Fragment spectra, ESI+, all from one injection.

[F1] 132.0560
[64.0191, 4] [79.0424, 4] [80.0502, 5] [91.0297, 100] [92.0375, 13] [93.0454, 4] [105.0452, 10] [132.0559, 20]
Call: Composition C7H6N3+; not identified further. Eluted at 17.3 min.
Peak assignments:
- 64.0191 C4H2N+ (C3H4N2 lost)
- 91.0297 C5H3N2+ (C2H3N lost)
- 92.0375 C5H4N2+•
- 93.0454 C5H5N2+ (C2HN lost)
- 105.0452 C6H5N2+ (HCN lost)
- 132.0559 C7H6N3+ precursor

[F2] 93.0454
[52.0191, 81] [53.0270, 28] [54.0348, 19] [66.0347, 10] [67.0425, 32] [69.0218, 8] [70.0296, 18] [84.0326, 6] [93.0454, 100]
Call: Composition C5H5N2+; not identified further. Eluted at 17.4 min.
Peak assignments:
- 52.0191 C3H2N+ (C2H3N lost)
- 54.0348 C3H4N+ (C2HN lost)
- 66.0347 C4H4N+ (HCN lost)
- 93.0454 C5H5N2+ precursor

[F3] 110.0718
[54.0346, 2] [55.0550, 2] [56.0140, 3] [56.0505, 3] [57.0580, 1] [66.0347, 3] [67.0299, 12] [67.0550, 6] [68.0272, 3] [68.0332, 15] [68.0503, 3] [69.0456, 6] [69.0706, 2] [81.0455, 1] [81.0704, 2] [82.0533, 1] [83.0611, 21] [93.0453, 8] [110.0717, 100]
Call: Ion C5H8N3+, likely [M+H]+ of C5H7N3; structure open. Eluted at 17.4 min.
Peak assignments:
- 54.0346 C3H4N+ (C2H4N2 lost)
- 55.0550 C4H7+ (CHN3 lost)
- 56.0505 C3H6N+ (C2H2N2 lost)
- 66.0347 C4H4N+ (CH4N2 lost)
- 67.0299 C3H3N2+ (C2H5N lost)
- 68.0503 C4H6N+ (CH2N2 lost)
- 69.0456 C3H5N2+ (C2H3N lost)
- 81.0455 C4H5N2+ (CH3N lost)
- 83.0611 C4H7N2+ (HCN lost)
- 93.0453 C5H5N2+ (NH3 lost)
- 110.0717 C5H8N3+ precursor
Possible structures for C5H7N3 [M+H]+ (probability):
- 3,4-diaminopyridine, N=c1cc[nH]cc1N 21%
- 3,5-dimethylpyrazol-4-imine, CC1=NN=C(C)C1=N 5%
- 1H-1,4-diazepin-6-amine, NC1=CNC=CN=C1 3%
- not listed 71%

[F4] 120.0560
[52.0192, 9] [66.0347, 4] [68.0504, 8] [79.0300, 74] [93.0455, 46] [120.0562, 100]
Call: Composition C6H6N3+; not identified further. Eluted at 17.4 min.
Peak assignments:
- 52.0192 C3H2N+ (C3H4N2 lost)
- 66.0347 C4H4N+ (C2H2N2 lost)
- 79.0300 C4H3N2+ (C2H3N lost)
- 93.0455 C5H5N2+ (HCN lost)
- 120.0562 C6H6N3+ precursor

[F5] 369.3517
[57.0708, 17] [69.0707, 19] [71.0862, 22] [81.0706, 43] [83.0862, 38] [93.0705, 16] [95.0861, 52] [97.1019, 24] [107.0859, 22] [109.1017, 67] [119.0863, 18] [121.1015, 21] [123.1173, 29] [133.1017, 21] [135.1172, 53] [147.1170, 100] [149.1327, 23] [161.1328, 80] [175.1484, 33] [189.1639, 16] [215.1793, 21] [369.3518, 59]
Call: Composition C27H45+; not identified further. Eluted at 17.5 min.
Peak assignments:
- 57.0708 C4H9+
- 69.0707 C5H9+
- 71.0862 C5H11+
- 81.0706 C6H9+
- 83.0862 C6H11+
- 93.0705 C7H9+
- 95.0861 C7H11+
- 97.1019 C7H13+
- 107.0859 C8H11+
- 109.1017 C8H13+
- 119.0863 C9H11+
- 121.1015 C9H13+
- 123.1173 C9H15+
- 133.1017 C10H13+
- 135.1172 C10H15+
- 147.1170 C11H15+
- 149.1327 C11H17+
- 161.1328 C12H17+
- 175.1484 C13H19+
- 189.1639 C14H21+
- 215.1793 C16H23+
- 369.3518 C27H45+ precursor

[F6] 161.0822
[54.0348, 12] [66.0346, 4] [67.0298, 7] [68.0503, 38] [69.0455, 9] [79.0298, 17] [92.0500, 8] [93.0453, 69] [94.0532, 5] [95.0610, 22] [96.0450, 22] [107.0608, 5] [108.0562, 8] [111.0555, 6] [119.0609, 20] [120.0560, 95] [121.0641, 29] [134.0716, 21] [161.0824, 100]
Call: Composition C8H9N4+; not identified further. Eluted at 17.5 min.
Peak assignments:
- 54.0348 C3H4N+
- 66.0346 C4H4N+ (C4H5N3 lost)
- 67.0298 C3H3N2+ (C5H6N2 lost)
- 68.0503 C4H6N+ (C4H3N3 lost)
- 69.0455 C3H5N2+ (C5H4N2 lost)
- 79.0298 C4H3N2+ (C4H6N2 lost)
- 92.0500 C6H6N+ (C2H3N3 lost)
- 93.0453 C5H5N2+ (C3H4N2 lost)
- 95.0610 C5H7N2+ (C3H2N2 lost)
- 107.0608 C6H7N2+ (C2H2N2 lost)
- 108.0562 C5H6N3+ (C3H3N lost)
- 119.0609 C7H7N2+ (CH2N2 lost)
- 120.0560 C6H6N3+ (C2H3N lost)
- 121.0641 C6H7N3+•
- 134.0716 C7H8N3+ (HCN lost)
- 161.0824 C8H9N4+ precursor

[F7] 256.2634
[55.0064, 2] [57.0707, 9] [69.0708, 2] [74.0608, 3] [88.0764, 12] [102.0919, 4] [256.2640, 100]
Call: Formula C16H33NO, ion [M+H]+. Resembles Palmitamide (CCCCCCCCCCCCCCCC(N)=O) but not peak for peak; possibly an isomer. Branching and double-bond position are not determined by this spectrum. Eluted at 17.5 min.
Peak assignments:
- 57.0707 C4H9+
- 69.0708 C5H9+
- 74.0608 C3H8NO+
- 88.0764 C4H10NO+
- 102.0919 C5H12NO+
- 256.2640 C16H34NO+ precursor

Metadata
Sample origin: Equus caballus
Method: dd-MS2 acquisition
Material: blood plasma
Title: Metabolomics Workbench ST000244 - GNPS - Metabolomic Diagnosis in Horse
Tags: Metabolomics Workbench, ST000244, comparison
MassIVE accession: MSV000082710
